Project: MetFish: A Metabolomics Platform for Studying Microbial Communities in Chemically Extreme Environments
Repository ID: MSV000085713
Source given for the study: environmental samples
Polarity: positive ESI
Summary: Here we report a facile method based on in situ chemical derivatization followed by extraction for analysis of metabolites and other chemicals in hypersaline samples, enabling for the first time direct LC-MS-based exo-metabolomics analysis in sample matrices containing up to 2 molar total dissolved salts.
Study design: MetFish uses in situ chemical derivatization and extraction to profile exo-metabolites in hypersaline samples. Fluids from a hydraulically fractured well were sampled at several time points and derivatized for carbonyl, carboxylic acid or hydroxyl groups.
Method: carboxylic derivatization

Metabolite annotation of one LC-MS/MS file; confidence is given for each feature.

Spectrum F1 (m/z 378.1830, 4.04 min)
86.0969 100 C5H12N+
146.0961 3
170.0962 44 C12H12N+
171.1039 13 C12H13N+•
174.0911 26 C11H12NO+
186.0912 4 C12H12NO+ loss of C7H16N2O2S
202.0860 5 C12H12NO2+ loss of C7H16N2OS
234.0578 12
319.1467 4
336.1734 28 C17H26N3O2S+ loss of C2H2O
378.1838 12 precursor
Result: C19H28N3O3S+; most likely C19H27N3O3S as [M+H]+. No structure assigned. Likely class: Naphthalenes.
Possible structures for C19H27N3O3S [M+H]+ (probability): 21% CC(=O)NCCCCCNS(=O)(=O)c1cccc2c(N(C)C)cccc12 (in silico) | 79% none of these

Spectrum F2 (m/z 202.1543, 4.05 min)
86.0605 57 C4H8NO+ loss of C5H12N2O
86.0968 4 C5H12N+ loss of C4H8N2O2
103.1232 13 C5H15N2+ loss of C4H5NO2
129.1023 33 C6H13N2O+ loss of C3H7NO
131.1178 100 C6H15N2O+ loss of C3H5NO
157.0970 12 C7H13N2O2+ loss of C2H7N
202.1548 16 precursor
Result: C9H20N3O2+; most likely C9H19N3O2 as [M+H]+. No structure assigned.
Possible structures for C9H19N3O2 [M+H]+ (probability): 25% N-[3-(dimethylamino)propyl]-N-(ethylcarbamoyl)formamide, CCNC(=O)N(C=O)CCCN(C)C | 75% none of these

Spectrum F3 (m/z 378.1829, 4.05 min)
86.0969 100 C5H12N+
146.0963 3
170.0962 44 C12H12N+
171.1040 14 C12H13N+•
174.0911 25 C11H12NO+
186.0910 4
202.0861 7 C12H12NO2+ loss of C7H16N2OS
234.0580 14 C12H12NO2S+ loss of C7H16N2O
319.1468 5
336.1736 31 C17H26N3O2S+ loss of C2H2O
378.1840 16 precursor
Result: C19H28N3O3S+; most likely C19H27N3O3S as [M+H]+. No structure assigned. Likely class: Naphthalenes.
Possible structures for C19H27N3O3S [M+H]+ (probability): 21% CC(=O)NCCCCCNS(=O)(=O)c1cccc2c(N(C)C)cccc12 (in silico) | 79% none of these

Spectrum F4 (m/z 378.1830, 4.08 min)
84.0811 3
86.0969 100 C5H12N+
146.0965 5 C10H12N+
170.0963 39 C12H12N+
171.1043 12 C12H13N+•
174.0912 42 C11H12NO+
184.0752 3
186.0913 7 C12H12NO+ loss of C7H16N2O2S
202.0863 10 C12H12NO2+ loss of C7H16N2OS
222.0188 3
234.0581 12 C12H12NO2S+ loss of C7H16N2O
319.1471 4
336.1734 25 C17H26N3O2S+ loss of C2H2O
378.1834 5 precursor
Result: C19H28N3O3S+; most likely C19H27N3O3S as [M+H]+. No structure assigned. Likely class: Naphthalenes.
Possible structures for C19H27N3O3S [M+H]+ (probability): 21% CC(=O)NCCCCCNS(=O)(=O)c1cccc2c(N(C)C)cccc12 (in silico) | 79% none of these

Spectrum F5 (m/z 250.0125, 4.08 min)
116.9634 7 C3HO3S+ loss of C3H7N3O3
133.9660 5
143.9869 4 C3H2N3O2S+ loss of C3H6O4
151.9765 6
161.0960 5
173.9973 7 C4H4N3O3S+ loss of C2H4O3
177.9911 7 C3H4N3O4S+ loss of C3H4O2
178.9999 15
192.0078 14 C4H6N3O4S+ loss of C2H2O2
196.0027 5 C3H6N3O5S+ loss of C3H2O
204.0056 18
205.0155 32 C5H7N3O4S+•
222.0183 100 C5H8N3O5S+ loss of CO
223.0211 5
Result: Level 4: C6H7N3O6S | [M+H]+.

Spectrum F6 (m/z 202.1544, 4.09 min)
86.0605 59 C4H8NO+ loss of C5H12N2O
86.0968 5 C5H12N+ loss of C4H8N2O2
103.1232 12 C5H15N2+ loss of C4H5NO2
129.1022 34 C6H13N2O+ loss of C3H7NO
131.1178 100 C6H15N2O+ loss of C3H5NO
157.0970 12 C7H13N2O2+ loss of C2H7N
202.1547 16 precursor
Result: C9H20N3O2+; most likely C9H19N3O2 as [M+H]+. No structure assigned.
Possible structures for C9H19N3O2 [M+H]+ (probability): 25% N-[3-(dimethylamino)propyl]-N-(ethylcarbamoyl)formamide, CCNC(=O)N(C=O)CCCN(C)C | 75% none of these

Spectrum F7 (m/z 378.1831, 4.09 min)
86.0969 100 C5H12N+
146.0962 4
170.0962 36 C12H12N+
171.1039 13 C12H13N+•
174.0911 30 C11H12NO+
186.0911 5 C12H12NO+ loss of C7H16N2O2S
202.0860 7 C12H12NO2+ loss of C7H16N2OS
234.0580 13 C12H12NO2S+ loss of C7H16N2O
319.1470 5 C17H23N2O2S+ loss of C2H5NO
336.1736 30 C17H26N3O2S+ loss of C2H2O
378.1841 16 precursor
Result: C19H28N3O3S+; most likely C19H27N3O3S as [M+H]+. No structure assigned. Likely class: Naphthalenes.
Possible structures for C19H27N3O3S [M+H]+ (probability): 21% CC(=O)NCCCCCNS(=O)(=O)c1cccc2c(N(C)C)cccc12 (in silico) | 79% none of these

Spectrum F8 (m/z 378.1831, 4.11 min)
86.0969 100 C5H12N+
170.0961 47 C12H12N+
171.1039 14 C12H13N+•
174.0911 23 C11H12NO+
186.0917 4 C12H12NO+ loss of C7H16N2O2S
202.0861 6 C12H12NO2+ loss of C7H16N2OS
234.0579 12 C12H12NO2S+ loss of C7H16N2O
319.1467 5
336.1734 33 C17H26N3O2S+ loss of C2H2O
378.1841 15 precursor
Result: C19H28N3O3S+; most likely C19H27N3O3S as [M+H]+. No structure assigned. Likely class: Naphthalenes.
Possible structures for C19H27N3O3S [M+H]+ (probability): 21% CC(=O)NCCCCCNS(=O)(=O)c1cccc2c(N(C)C)cccc12 (in silico) | 79% none of these

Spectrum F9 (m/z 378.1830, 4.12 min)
86.0969 100 C5H12N+
170.0962 51 C12H12N+
171.1040 13 C12H13N+•
174.0912 23 C11H12NO+
186.0912 4
202.0864 5 C12H12NO2+ loss of C7H16N2OS
234.0580 13 C12H12NO2S+ loss of C7H16N2O
319.1461 3
336.1736 30 C17H26N3O2S+ loss of C2H2O
378.1838 13 precursor
Result: C19H28N3O3S+; most likely C19H27N3O3S as [M+H]+. No structure assigned. Likely class: Naphthalenes.
Possible structures for C19H27N3O3S [M+H]+ (probability): 21% CC(=O)NCCCCCNS(=O)(=O)c1cccc2c(N(C)C)cccc12 (in silico) | 79% none of these

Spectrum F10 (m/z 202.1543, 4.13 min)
86.0605 60 C4H8NO+ loss of C5H12N2O
86.0969 5 C5H12N+ loss of C4H8N2O2
103.1233 13 C5H15N2+ loss of C4H5NO2
129.1023 37 C6H13N2O+ loss of C3H7NO
131.1179 100 C6H15N2O+ loss of C3H5NO
157.0970 12 C7H13N2O2+ loss of C2H7N
202.1547 16 precursor
Result: C9H20N3O2+; most likely C9H19N3O2 as [M+H]+. No structure assigned.
Possible structures for C9H19N3O2 [M+H]+ (probability): 25% N-[3-(dimethylamino)propyl]-N-(ethylcarbamoyl)formamide, CCNC(=O)N(C=O)CCCN(C)C | 75% none of these

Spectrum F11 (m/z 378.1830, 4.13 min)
86.0968 100 C5H12N+
170.0962 49 C12H12N+
171.1039 13 C12H13N+•
174.0912 24 C11H12NO+
186.0909 4 C12H12NO+ loss of C7H16N2O2S
202.0864 5 C12H12NO2+ loss of C7H16N2OS
234.0579 12 C12H12NO2S+ loss of C7H16N2O
319.1481 4 C17H23N2O2S+ loss of C2H5NO
336.1735 31 C17H26N3O2S+ loss of C2H2O
378.1838 14 precursor
Result: C19H28N3O3S+; most likely C19H27N3O3S as [M+H]+. No structure assigned. Likely class: Naphthalenes.
Possible structures for C19H27N3O3S [M+H]+ (probability): 21% CC(=O)NCCCCCNS(=O)(=O)c1cccc2c(N(C)C)cccc12 (in silico) | 79% none of these

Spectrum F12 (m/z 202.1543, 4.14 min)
86.0605 60 C4H8NO+ loss of C5H12N2O
86.0968 5 C5H12N+ loss of C4H8N2O2
103.1233 13 C5H15N2+ loss of C4H5NO2
129.1022 37 C6H13N2O+ loss of C3H7NO
131.1179 100 C6H15N2O+ loss of C3H5NO
157.0970 13 C7H13N2O2+ loss of C2H7N
202.1548 17 precursor
Result: C9H20N3O2+; most likely C9H19N3O2 as [M+H]+. No structure assigned.
Possible structures for C9H19N3O2 [M+H]+ (probability): 25% N-[3-(dimethylamino)propyl]-N-(ethylcarbamoyl)formamide, CCNC(=O)N(C=O)CCCN(C)C | 75% none of these

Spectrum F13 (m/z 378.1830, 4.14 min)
86.0969 100 C5H12N+
146.0963 3
170.0962 45 C12H12N+
171.1039 13 C12H13N+•
174.0911 26 C11H12NO+
186.0912 4 C12H12NO+ loss of C7H16N2O2S
202.0860 7 C12H12NO2+ loss of C7H16N2OS
234.0579 13 C12H12NO2S+ loss of C7H16N2O
319.1470 5 C17H23N2O2S+ loss of C2H5NO
336.1736 30 C17H26N3O2S+ loss of C2H2O
378.1841 14 precursor
Result: C19H28N3O3S+; most likely C19H27N3O3S as [M+H]+. No structure assigned. Likely class: Naphthalenes.
Possible structures for C19H27N3O3S [M+H]+ (probability): 21% CC(=O)NCCCCCNS(=O)(=O)c1cccc2c(N(C)C)cccc12 (in silico) | 79% none of these

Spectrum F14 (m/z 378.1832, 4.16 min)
86.0969 100 C5H12N+
170.0962 51 C12H12N+
171.1040 13 C12H13N+•
174.0911 23 C11H12NO+
186.0911 3
202.0862 6 C12H12NO2+ loss of C7H16N2OS
234.0578 14
319.1472 4 C17H23N2O2S+ loss of C2H5NO
336.1735 33 C17H26N3O2S+ loss of C2H2O
337.1764 3
378.1838 15 precursor
Result: C19H28N3O3S+; most likely C19H27N3O3S as [M+H]+. No structure assigned. Likely class: Naphthalenes.
Possible structures for C19H27N3O3S [M+H]+ (probability): 21% CC(=O)NCCCCCNS(=O)(=O)c1cccc2c(N(C)C)cccc12 (in silico) | 79% none of these

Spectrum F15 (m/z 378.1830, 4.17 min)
86.0969 100 C5H12N+
170.0961 55 C12H12N+
171.1041 13 C12H13N+•
174.0911 21 C11H12NO+
186.0914 3
202.0860 5 C12H12NO2+ loss of C7H16N2OS
234.0580 13 C12H12NO2S+ loss of C7H16N2O
319.1468 4
336.1734 31 C17H26N3O2S+ loss of C2H2O
378.1841 15 precursor
Result: C19H28N3O3S+; most likely C19H27N3O3S as [M+H]+. No structure assigned. Likely class: Naphthalenes.
Possible structures for C19H27N3O3S [M+H]+ (probability): 21% CC(=O)NCCCCCNS(=O)(=O)c1cccc2c(N(C)C)cccc12 (in silico) | 79% none of these

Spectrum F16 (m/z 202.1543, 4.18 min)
86.0605 60 C4H8NO+ loss of C5H12N2O
86.0969 5 C5H12N+ loss of C4H8N2O2
103.1233 13 C5H15N2+ loss of C4H5NO2
129.1023 37 C6H13N2O+ loss of C3H7NO
131.1179 100 C6H15N2O+ loss of C3H5NO
132.1214 3
157.0970 12 C7H13N2O2+ loss of C2H7N
202.1548 17 precursor
Result: C9H20N3O2+; most likely C9H19N3O2 as [M+H]+. No structure assigned.
Possible structures for C9H19N3O2 [M+H]+ (probability): 25% N-[3-(dimethylamino)propyl]-N-(ethylcarbamoyl)formamide, CCNC(=O)N(C=O)CCCN(C)C | 75% none of these

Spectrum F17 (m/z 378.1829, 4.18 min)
86.0969 100 C5H12N+
170.0961 50 C12H12N+
171.1038 12 C12H13N+•
174.0912 20 C11H12NO+
186.0915 3
202.0860 5 C12H12NO2+ loss of C7H16N2OS
234.0579 12 C12H12NO2S+ loss of C7H16N2O
319.1477 4
336.1734 29 C17H26N3O2S+ loss of C2H2O
378.1843 12 precursor
Result: C19H28N3O3S+; most likely C19H27N3O3S as [M+H]+. No structure assigned. Likely class: Naphthalenes.
Possible structures for C19H27N3O3S [M+H]+ (probability): 21% CC(=O)NCCCCCNS(=O)(=O)c1cccc2c(N(C)C)cccc12 (in silico) | 79% none of these

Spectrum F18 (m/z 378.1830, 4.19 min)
86.0969 100 C5H12N+
170.0962 50 C12H12N+
171.1039 13 C12H13N+•
174.0911 21 C11H12NO+
186.0915 4
202.0863 5 C12H12NO2+ loss of C7H16N2OS
234.0579 11 C12H12NO2S+ loss of C7H16N2O
319.1468 5
336.1736 29 C17H26N3O2S+ loss of C2H2O
378.1840 14 precursor
Result: C19H28N3O3S+; most likely C19H27N3O3S as [M+H]+. No structure assigned. Likely class: Naphthalenes.
Possible structures for C19H27N3O3S [M+H]+ (probability): 21% CC(=O)NCCCCCNS(=O)(=O)c1cccc2c(N(C)C)cccc12 (in silico) | 79% none of these

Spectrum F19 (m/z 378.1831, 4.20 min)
86.0969 100 C5H12N+
170.0962 50 C12H12N+
171.1039 13 C12H13N+•
174.0911 23 C11H12NO+
186.0907 3
202.0861 5 C12H12NO2+ loss of C7H16N2OS
234.0579 13
319.1469 4 C17H23N2O2S+ loss of C2H5NO
336.1734 32 C17H26N3O2S+ loss of C2H2O
378.1840 18 precursor
Result: C19H28N3O3S+; most likely C19H27N3O3S as [M+H]+. No structure assigned. Likely class: Naphthalenes.
Possible structures for C19H27N3O3S [M+H]+ (probability): 21% CC(=O)NCCCCCNS(=O)(=O)c1cccc2c(N(C)C)cccc12 (in silico) | 79% none of these

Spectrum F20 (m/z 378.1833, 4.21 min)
86.0969 100 C5H12N+
87.1001 3
170.0962 58 C12H12N+
171.1041 14 C12H13N+•
174.0911 21 C11H12NO+
186.0914 4 C12H12NO+ loss of C7H16N2O2S
202.0860 5 C12H12NO2+ loss of C7H16N2OS
234.0580 12 C12H12NO2S+ loss of C7H16N2O
319.1479 4 C17H23N2O2S+ loss of C2H5NO
336.1738 30 C17H26N3O2S+ loss of C2H2O
378.1841 14 precursor
Result: C19H28N3O3S+; most likely C19H27N3O3S as [M+H]+. No structure assigned. Likely class: Naphthalenes.
Possible structures for C19H27N3O3S [M+H]+ (probability): 21% CC(=O)NCCCCCNS(=O)(=O)c1cccc2c(N(C)C)cccc12 (in silico) | 79% none of these

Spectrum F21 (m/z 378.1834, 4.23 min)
86.0969 100 C5H12N+
146.0963 3
170.0963 53 C12H12N+
171.1039 15 C12H13N+•
174.0912 25 C11H12NO+
186.0910 3
202.0858 5 C12H12NO2+ loss of C7H16N2OS
234.0579 13 C12H12NO2S+ loss of C7H16N2O
319.1474 5 C17H23N2O2S+ loss of C2H5NO
336.1736 32 C17H26N3O2S+ loss of C2H2O
378.1840 15 precursor
Result: C19H28N3O3S+; most likely C19H27N3O3S as [M+H]+. No structure assigned. Likely class: Naphthalenes.
Possible structures for C19H27N3O3S [M+H]+ (probability): 21% CC(=O)NCCCCCNS(=O)(=O)c1cccc2c(N(C)C)cccc12 (in silico) | 79% none of these

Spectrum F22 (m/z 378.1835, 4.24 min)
86.0968 100 C5H12N+
146.0963 3
170.0962 56 C12H12N+
171.1038 14 C12H13N+•
174.0911 24 C11H12NO+
186.0911 5 C12H12NO+ loss of C7H16N2O2S
202.0860 5 C12H12NO2+ loss of C7H16N2OS
234.0579 13 C12H12NO2S+ loss of C7H16N2O
319.1469 5 C17H23N2O2S+ loss of C2H5NO
336.1735 31 C17H26N3O2S+ loss of C2H2O
378.1839 14 precursor
Result: C19H28N3O3S+; most likely C19H27N3O3S as [M+H]+. No structure assigned. Likely class: Naphthalenes.
Possible structures for C19H27N3O3S [M+H]+ (probability): 21% CC(=O)NCCCCCNS(=O)(=O)c1cccc2c(N(C)C)cccc12 (in silico) | 79% none of these

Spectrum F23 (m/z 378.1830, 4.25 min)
86.0969 100 C5H12N+
170.0962 46 C12H12N+
171.1040 12 C12H13N+•
174.0912 25 C11H12NO+
186.0913 4 C12H12NO+ loss of C7H16N2O2S
202.0861 7 C12H12NO2+ loss of C7H16N2OS
234.0577 11
299.1983 3
319.1470 3
336.1738 28 C17H26N3O2S+ loss of C2H2O
378.1840 16 precursor
Result: C19H28N3O3S+; most likely C19H27N3O3S as [M+H]+. No structure assigned. Likely class: Naphthalenes.
Possible structures for C19H27N3O3S [M+H]+ (probability): 21% CC(=O)NCCCCCNS(=O)(=O)c1cccc2c(N(C)C)cccc12 (in silico) | 79% none of these

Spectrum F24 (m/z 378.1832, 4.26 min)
86.0969 100 C5H12N+
146.0965 4
170.0962 43 C12H12N+
171.1041 13 C12H13N+•
174.0911 24 C11H12NO+
186.0910 4 C12H12NO+ loss of C7H16N2O2S
202.0863 6 C12H12NO2+ loss of C7H16N2OS
234.0580 12 C12H12NO2S+ loss of C7H16N2O
319.1468 4
336.1736 29 C17H26N3O2S+ loss of C2H2O
378.1844 13 precursor
Result: C19H28N3O3S+; most likely C19H27N3O3S as [M+H]+. No structure assigned. Likely class: Naphthalenes.
Possible structures for C19H27N3O3S [M+H]+ (probability): 21% CC(=O)NCCCCCNS(=O)(=O)c1cccc2c(N(C)C)cccc12 (in silico) | 79% none of these

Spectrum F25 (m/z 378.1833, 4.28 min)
86.0969 100 C5H12N+
146.0962 3
170.0962 51 C12H12N+
171.1040 13 C12H13N+•
174.0912 23 C11H12NO+
186.0913 4
202.0858 6 C12H12NO2+ loss of C7H16N2OS
234.0580 14 C12H12NO2S+ loss of C7H16N2O
319.1461 5
336.1736 28 C17H26N3O2S+ loss of C2H2O
337.1761 3
378.1842 13 precursor
Result: C19H28N3O3S+; most likely C19H27N3O3S as [M+H]+. No structure assigned. Likely class: Naphthalenes.
Possible structures for C19H27N3O3S [M+H]+ (probability): 21% CC(=O)NCCCCCNS(=O)(=O)c1cccc2c(N(C)C)cccc12 (in silico) | 79% none of these

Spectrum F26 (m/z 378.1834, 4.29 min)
86.0969 100 C5H12N+
146.0962 4
170.0963 33 C12H12N+
171.1041 14 C12H13N+•
174.0912 34 C11H12NO+
186.0912 5 C12H12NO+ loss of C7H16N2O2S
202.0861 8 C12H12NO2+ loss of C7H16N2OS
234.0580 13 C12H12NO2S+ loss of C7H16N2O
319.1474 4 C17H23N2O2S+ loss of C2H5NO
336.1737 30 C17H26N3O2S+ loss of C2H2O
378.1843 15 precursor
Result: C19H28N3O3S+; most likely C19H27N3O3S as [M+H]+. No structure assigned. Likely class: Naphthalenes.
Possible structures for C19H27N3O3S [M+H]+ (probability): 21% CC(=O)NCCCCCNS(=O)(=O)c1cccc2c(N(C)C)cccc12 (in silico) | 79% none of these

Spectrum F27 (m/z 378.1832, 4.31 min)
86.0969 100 C5H12N+
146.0964 4
170.0962 37 C12H12N+
171.1041 14 C12H13N+•
174.0912 29 C11H12NO+
186.0914 4
202.0858 5 C12H12NO2+ loss of C7H16N2OS
234.0583 11 C12H12NO2S+ loss of C7H16N2O
319.1475 4 C17H23N2O2S+ loss of C2H5NO
336.1736 31 C17H26N3O2S+ loss of C2H2O
378.1842 15 precursor
Result: C19H28N3O3S+; most likely C19H27N3O3S as [M+H]+. No structure assigned. Likely class: Naphthalenes.
Possible structures for C19H27N3O3S [M+H]+ (probability): 21% CC(=O)NCCCCCNS(=O)(=O)c1cccc2c(N(C)C)cccc12 (in silico) | 79% none of these

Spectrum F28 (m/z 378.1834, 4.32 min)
86.0969 100 C5H12N+
146.0963 4
170.0962 41 C12H12N+
171.1040 14 C12H13N+•
174.0911 29 C11H12NO+
186.0912 4 C12H12NO+ loss of C7H16N2O2S
202.0860 6 C12H12NO2+ loss of C7H16N2OS
234.0580 13 C12H12NO2S+ loss of C7H16N2O
319.1470 4 C17H23N2O2S+ loss of C2H5NO
336.1736 31 C17H26N3O2S+ loss of C2H2O
378.1843 15 precursor
Result: C19H28N3O3S+; most likely C19H27N3O3S as [M+H]+. No structure assigned. Likely class: Naphthalenes.
Possible structures for C19H27N3O3S [M+H]+ (probability): 21% CC(=O)NCCCCCNS(=O)(=O)c1cccc2c(N(C)C)cccc12 (in silico) | 79% none of these

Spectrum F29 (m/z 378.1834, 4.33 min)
86.0969 100 C5H12N+
170.0962 50 C12H12N+
171.1039 12 C12H13N+•
174.0912 24 C11H12NO+
186.0912 4
202.0865 5 C12H12NO2+ loss of C7H16N2OS
234.0580 11 C12H12NO2S+ loss of C7H16N2O
319.1475 4 C17H23N2O2S+ loss of C2H5NO
336.1735 31 C17H26N3O2S+ loss of C2H2O
378.1845 15 precursor
Result: C19H28N3O3S+; most likely C19H27N3O3S as [M+H]+. No structure assigned. Likely class: Naphthalenes.
Possible structures for C19H27N3O3S [M+H]+ (probability): 21% CC(=O)NCCCCCNS(=O)(=O)c1cccc2c(N(C)C)cccc12 (in silico) | 79% none of these

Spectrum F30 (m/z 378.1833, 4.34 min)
84.0814 3
86.0969 100 C5H12N+
146.0963 3
170.0962 38 C12H12N+
171.1040 13 C12H13N+•
174.0912 24 C11H12NO+
186.0913 4
202.0860 5 C12H12NO2+ loss of C7H16N2OS
234.0578 13
319.1469 5 C17H23N2O2S+ loss of C2H5NO
336.1738 32 C17H26N3O2S+ loss of C2H2O
378.1842 19 precursor
Result: C19H28N3O3S+; most likely C19H27N3O3S as [M+H]+. No structure assigned. Likely class: Naphthalenes.
Possible structures for C19H27N3O3S [M+H]+ (probability): 21% CC(=O)NCCCCCNS(=O)(=O)c1cccc2c(N(C)C)cccc12 (in silico) | 79% none of these

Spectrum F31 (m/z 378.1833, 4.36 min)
86.0969 100 C5H12N+
170.0963 51 C12H12N+
171.1040 12 C12H13N+•
174.0912 23 C11H12NO+
186.0913 4
202.0859 5 C12H12NO2+ loss of C7H16N2OS
234.0580 13 C12H12NO2S+ loss of C7H16N2O
319.1469 4 C17H23N2O2S+ loss of C2H5NO
336.1737 30 C17H26N3O2S+ loss of C2H2O
378.1844 14 precursor
Result: C19H28N3O3S+; most likely C19H27N3O3S as [M+H]+. No structure assigned. Likely class: Naphthalenes.
Possible structures for C19H27N3O3S [M+H]+ (probability): 21% CC(=O)NCCCCCNS(=O)(=O)c1cccc2c(N(C)C)cccc12 (in silico) | 79% none of these

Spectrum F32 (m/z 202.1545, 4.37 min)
86.0605 60 C4H8NO+ loss of C5H12N2O
86.0969 4 C5H12N+ loss of C4H8N2O2
103.1233 12 C5H15N2+ loss of C4H5NO2
129.1023 25 C6H13N2O+ loss of C3H7NO
131.1179 100 C6H15N2O+ loss of C3H5NO
132.1214 3
157.0969 11 C7H13N2O2+ loss of C2H7N
202.1548 15 precursor
Result: C9H20N3O2+; most likely C9H19N3O2 as [M+H]+. No structure assigned.
Possible structures for C9H19N3O2 [M+H]+ (probability): 25% N-[3-(dimethylamino)propyl]-N-(ethylcarbamoyl)formamide, CCNC(=O)N(C=O)CCCN(C)C | 75% none of these

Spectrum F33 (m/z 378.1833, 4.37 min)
86.0969 100 C5H12N+
170.0963 45 C12H12N+
171.1041 13 C12H13N+•
174.0912 25 C11H12NO+
186.0912 3
202.0862 6 C12H12NO2+ loss of C7H16N2OS
234.0580 14 C12H12NO2S+ loss of C7H16N2O
319.1463 4
336.1737 33 C17H26N3O2S+ loss of C2H2O
378.1843 15 precursor
Result: C19H28N3O3S+; most likely C19H27N3O3S as [M+H]+. No structure assigned. Likely class: Naphthalenes.
Possible structures for C19H27N3O3S [M+H]+ (probability): 21% CC(=O)NCCCCCNS(=O)(=O)c1cccc2c(N(C)C)cccc12 (in silico) | 79% none of these
